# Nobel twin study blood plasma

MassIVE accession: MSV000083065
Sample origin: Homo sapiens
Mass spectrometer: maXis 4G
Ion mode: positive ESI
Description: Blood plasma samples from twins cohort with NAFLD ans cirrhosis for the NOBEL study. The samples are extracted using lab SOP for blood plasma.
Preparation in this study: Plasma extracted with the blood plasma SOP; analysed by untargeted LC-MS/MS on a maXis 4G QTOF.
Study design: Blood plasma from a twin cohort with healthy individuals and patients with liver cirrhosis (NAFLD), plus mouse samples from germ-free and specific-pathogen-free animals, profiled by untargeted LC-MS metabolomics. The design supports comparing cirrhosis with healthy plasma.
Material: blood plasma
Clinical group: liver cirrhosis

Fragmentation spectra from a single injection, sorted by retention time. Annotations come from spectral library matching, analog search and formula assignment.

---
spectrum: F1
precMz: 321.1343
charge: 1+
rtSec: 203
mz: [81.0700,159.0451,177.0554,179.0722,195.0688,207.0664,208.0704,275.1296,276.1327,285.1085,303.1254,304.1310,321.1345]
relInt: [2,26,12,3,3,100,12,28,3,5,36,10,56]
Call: Fragments: 303.1254 C17H19O5+, 275.1296 C16H19O4+, 207.0664 C11H11O4+, 179.0722 C10H11O3+, 177.0554 C10H9O3+, 159.0451 C10H7O2+. Formula C17H20O6, ion [M+H]+. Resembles mycophenolic acid (COc1c(C)c2c(c(O)c1CC=C(C)CCC(=O)O)C(=O)OC2) but not peak for peak; possibly an isomer.

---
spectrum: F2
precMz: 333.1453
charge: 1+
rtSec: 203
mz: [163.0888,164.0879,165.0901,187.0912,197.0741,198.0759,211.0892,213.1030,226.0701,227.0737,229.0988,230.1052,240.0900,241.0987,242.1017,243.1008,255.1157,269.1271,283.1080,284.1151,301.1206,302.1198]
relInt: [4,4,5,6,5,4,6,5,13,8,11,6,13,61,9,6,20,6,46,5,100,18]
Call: Ion C17H21N2O5+, likely [M+H]+ of C17H20N2O5; structure open.

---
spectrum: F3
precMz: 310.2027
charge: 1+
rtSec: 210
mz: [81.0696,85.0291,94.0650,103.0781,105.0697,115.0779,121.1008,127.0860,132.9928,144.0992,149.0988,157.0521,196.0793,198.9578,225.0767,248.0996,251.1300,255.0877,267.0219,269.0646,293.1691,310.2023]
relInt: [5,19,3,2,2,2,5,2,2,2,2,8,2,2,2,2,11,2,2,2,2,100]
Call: The ion is C17H28NO4+.

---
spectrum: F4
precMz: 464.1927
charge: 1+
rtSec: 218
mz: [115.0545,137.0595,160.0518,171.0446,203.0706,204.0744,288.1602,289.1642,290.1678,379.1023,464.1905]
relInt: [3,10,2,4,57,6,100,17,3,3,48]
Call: Ion C23H30NO9+, likely [M+H]+ of C23H29NO9; structure open.
Structure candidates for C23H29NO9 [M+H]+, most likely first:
- COc1cc(C=CC=CC(=O)N2CCCCC2)ccc1OC1OC(C(=O)O)C(O)C(O)C1O (in silico) 0.21
- COc1ccc(C=CC=CC(=O)N2CCCCC2)cc1OC1OC(C(=O)O)C(O)C(O)C1O (in silico) 0.03
- other 0.76

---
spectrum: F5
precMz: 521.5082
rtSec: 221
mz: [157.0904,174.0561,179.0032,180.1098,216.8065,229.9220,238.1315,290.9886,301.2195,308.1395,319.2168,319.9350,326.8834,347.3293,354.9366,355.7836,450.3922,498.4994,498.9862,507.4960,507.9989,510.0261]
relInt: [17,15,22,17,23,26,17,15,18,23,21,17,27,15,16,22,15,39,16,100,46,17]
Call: No annotation.

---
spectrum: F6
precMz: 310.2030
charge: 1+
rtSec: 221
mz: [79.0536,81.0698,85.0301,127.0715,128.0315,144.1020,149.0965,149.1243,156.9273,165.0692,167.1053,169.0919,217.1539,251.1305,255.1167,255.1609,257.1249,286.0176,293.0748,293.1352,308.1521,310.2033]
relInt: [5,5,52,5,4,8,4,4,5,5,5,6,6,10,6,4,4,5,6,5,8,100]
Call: Lipid: CAR 10:3 (C17H27NO4, [M+H]+). Double-bond position and branching are not determined.

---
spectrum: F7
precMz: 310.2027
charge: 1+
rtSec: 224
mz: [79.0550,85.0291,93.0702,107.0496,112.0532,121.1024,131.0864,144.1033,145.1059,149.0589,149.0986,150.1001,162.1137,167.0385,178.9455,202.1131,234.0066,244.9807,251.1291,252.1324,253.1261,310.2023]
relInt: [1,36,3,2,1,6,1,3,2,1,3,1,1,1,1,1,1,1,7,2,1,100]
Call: [M+H]+ of CAR 10:3, C17H27NO4 (rule-based lipid annotation).

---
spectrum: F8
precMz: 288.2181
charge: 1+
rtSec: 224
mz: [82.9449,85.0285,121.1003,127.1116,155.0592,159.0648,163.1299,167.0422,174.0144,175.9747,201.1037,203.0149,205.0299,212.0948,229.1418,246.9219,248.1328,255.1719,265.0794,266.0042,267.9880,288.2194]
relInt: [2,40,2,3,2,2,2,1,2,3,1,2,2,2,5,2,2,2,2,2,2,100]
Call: The ion is C15H30NO4+.

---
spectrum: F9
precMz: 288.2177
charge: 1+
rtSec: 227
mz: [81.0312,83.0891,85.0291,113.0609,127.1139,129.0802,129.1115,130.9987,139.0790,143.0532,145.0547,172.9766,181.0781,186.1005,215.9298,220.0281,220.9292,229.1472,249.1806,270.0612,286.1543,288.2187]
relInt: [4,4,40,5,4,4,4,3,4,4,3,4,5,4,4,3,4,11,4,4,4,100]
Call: The ion is C15H30NO4+.

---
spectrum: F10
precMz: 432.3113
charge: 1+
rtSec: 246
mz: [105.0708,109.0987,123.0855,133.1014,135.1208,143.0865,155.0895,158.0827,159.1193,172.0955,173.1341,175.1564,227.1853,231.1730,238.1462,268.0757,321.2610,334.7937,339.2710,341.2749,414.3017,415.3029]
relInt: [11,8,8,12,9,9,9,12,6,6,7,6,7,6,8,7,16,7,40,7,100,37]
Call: Assigned ions: 414.3017 C26H40NO3+, 339.2710 C24H35O+, 321.2610 C24H33+, 133.1014 C10H13+. The ion is C26H42NO4+.

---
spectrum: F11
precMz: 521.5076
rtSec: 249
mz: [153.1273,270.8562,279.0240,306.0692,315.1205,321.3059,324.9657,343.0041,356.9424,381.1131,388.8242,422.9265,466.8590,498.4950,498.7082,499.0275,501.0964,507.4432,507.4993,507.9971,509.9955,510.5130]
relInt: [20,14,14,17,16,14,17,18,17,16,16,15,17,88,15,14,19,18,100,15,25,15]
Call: Unassigned.

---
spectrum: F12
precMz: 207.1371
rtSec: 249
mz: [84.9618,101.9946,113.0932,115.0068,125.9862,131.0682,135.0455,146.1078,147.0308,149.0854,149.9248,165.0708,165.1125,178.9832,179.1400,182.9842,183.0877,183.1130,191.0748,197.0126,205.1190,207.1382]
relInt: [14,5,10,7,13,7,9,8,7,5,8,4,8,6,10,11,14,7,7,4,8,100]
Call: Unassigned.

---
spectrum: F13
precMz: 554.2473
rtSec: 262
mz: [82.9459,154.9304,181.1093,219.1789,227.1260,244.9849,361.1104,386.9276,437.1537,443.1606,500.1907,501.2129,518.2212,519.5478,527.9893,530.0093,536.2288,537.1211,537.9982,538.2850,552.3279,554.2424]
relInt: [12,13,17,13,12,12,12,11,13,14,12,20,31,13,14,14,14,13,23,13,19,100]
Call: Unknown.

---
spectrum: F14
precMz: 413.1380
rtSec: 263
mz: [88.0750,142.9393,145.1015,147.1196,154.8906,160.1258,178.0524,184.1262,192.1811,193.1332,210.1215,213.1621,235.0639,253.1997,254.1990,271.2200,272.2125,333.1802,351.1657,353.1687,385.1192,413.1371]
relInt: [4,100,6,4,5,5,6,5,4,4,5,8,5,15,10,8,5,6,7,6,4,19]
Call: Not annotated.

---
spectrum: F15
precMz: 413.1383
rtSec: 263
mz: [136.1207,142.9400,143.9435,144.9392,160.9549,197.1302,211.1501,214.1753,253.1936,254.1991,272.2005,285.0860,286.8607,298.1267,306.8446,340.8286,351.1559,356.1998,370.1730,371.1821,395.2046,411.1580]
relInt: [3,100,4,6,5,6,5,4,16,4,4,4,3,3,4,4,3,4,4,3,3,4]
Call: No annotation.

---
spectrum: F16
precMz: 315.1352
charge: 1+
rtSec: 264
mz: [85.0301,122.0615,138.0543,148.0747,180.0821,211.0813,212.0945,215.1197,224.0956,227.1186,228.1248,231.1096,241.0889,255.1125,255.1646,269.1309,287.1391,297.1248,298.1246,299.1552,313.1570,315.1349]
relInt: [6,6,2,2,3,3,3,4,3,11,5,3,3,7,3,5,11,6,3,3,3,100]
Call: Ion C17H19N2O4+, likely [M+H]+ of C17H18N2O4; structure open.
Structure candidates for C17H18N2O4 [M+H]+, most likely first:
- C=CC1=C(C)C(=Cc2[nH]c(C=O)c(CCC(=O)O)c2C)NC1=O 0.18
- C=CC1=C(C)C(=O)NC1=Cc1[nH]c(C=O)c(CCC(=O)O)c1C 0.17
- other 0.65

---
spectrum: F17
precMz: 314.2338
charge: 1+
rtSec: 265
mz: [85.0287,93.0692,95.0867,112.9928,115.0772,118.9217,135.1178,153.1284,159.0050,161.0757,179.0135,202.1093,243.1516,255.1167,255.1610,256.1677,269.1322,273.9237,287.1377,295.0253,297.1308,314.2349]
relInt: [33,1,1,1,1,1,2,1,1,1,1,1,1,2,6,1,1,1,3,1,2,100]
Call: Peaks explained: 255.1610 C14H23O4+, 135.1178 C10H15+, 85.0287 C4H5O2+. The ion is C17H32NO4+. Class: Fatty Acyls.

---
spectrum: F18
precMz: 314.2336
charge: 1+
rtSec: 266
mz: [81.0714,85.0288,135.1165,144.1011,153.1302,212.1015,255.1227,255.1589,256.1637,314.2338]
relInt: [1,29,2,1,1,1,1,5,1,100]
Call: Level 3: CAR 10:1 | C17H31NO4 | [M+H]+.

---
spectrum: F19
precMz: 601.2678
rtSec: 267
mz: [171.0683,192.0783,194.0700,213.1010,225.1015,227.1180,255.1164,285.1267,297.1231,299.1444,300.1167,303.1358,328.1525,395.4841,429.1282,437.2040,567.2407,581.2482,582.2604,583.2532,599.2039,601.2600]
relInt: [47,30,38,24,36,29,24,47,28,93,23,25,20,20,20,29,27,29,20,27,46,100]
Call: Unassigned.

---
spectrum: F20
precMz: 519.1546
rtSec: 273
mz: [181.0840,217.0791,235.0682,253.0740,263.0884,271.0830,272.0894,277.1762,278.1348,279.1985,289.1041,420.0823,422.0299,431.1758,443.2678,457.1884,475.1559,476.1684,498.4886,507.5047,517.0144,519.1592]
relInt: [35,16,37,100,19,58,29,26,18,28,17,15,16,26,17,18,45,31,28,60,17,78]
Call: No annotation.
